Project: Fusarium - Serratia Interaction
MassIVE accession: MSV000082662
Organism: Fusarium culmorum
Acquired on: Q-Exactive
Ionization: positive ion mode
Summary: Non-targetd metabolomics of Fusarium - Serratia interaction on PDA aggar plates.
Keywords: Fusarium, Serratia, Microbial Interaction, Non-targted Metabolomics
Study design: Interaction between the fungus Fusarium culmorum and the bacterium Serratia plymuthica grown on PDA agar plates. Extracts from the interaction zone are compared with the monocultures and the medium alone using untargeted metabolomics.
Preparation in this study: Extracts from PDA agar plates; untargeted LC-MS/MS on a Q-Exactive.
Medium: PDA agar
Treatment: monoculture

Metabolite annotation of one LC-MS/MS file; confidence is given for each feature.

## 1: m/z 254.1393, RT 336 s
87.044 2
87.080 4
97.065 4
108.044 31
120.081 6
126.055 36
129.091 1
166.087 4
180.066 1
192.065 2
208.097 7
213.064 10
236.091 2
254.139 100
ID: Ion formula C13H20NO4+; adduct and structure open. Confidence 0.99.
Assigned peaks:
- 87.044 = C4H7O2+
- 87.080 = C5H11O+
- 97.065 = C6H9O+
- 108.044 = C6H6NO+
- 120.081 = C8H10N+
- 126.055 = C6H8NO2+
- 129.091 = C7H13O2+
- 166.087 = C9H12NO2+
- 180.066 = C9H10NO3+
- 192.065 = C10H10NO3+
- 208.097 = C11H14NO3+
- 254.139 = C13H20NO4+ precursor

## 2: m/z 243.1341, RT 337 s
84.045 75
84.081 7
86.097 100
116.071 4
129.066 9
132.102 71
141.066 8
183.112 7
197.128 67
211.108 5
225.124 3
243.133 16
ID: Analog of Pyroglutamylvaline (CC(C)C(NC(=O)C1CCC(=O)N1)C(=O)O); mass difference +14.0157, +CH2. Ion C11H19N2O4+, neutral C11H18N2O4. Reads as one more CH2 (methylated form or homolog). The link is tentative.
Assigned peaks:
- 84.045 = C4H6NO+
- 84.081 = C5H10N+
- 86.097 = C5H12N+
- 116.071 = C5H10NO2+
- 129.066 = C5H9N2O2+
- 132.102 = C6H14NO2+
- 183.112 = C9H15N2O2+
- 197.128 = C10H17N2O2+
- 211.108 = C10H15N2O3+
- 225.124 = C11H17N2O3+
- 243.133 = C11H19N2O4+ precursor

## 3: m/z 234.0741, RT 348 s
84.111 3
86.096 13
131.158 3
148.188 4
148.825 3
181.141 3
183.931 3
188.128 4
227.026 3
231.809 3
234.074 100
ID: No confident match or formula.

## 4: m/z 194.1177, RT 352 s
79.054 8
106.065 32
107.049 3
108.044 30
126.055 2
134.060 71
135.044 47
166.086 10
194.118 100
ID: Likely formula C11H15NO2 ([M+H]+, ion C11H16NO2+). Confidence 1.00.
Assigned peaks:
- 79.054 = C6H7+
- 106.065 = C7H8N+
- 107.049 = C7H7O+
- 108.044 = C6H6NO+
- 134.060 = C8H8NO+
- 135.044 = C8H7O2+
- 166.086 = C9H12NO2+
- 194.118 = C11H16NO2+ precursor

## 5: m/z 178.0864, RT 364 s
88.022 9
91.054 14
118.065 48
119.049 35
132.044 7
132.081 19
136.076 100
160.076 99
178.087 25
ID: Ion formula C10H12NO2+; adduct and structure open. Another ion of the same compound would help confirm this. Confidence 0.93.
Assigned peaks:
- 91.054 = C7H7+
- 118.065 = C8H8N+
- 119.049 = C8H7O+
- 132.044 = C8H6NO+
- 132.081 = C9H10N+
- 136.076 = C8H10NO+
- 160.076 = C10H10NO+
- 178.087 = C10H12NO2+ precursor
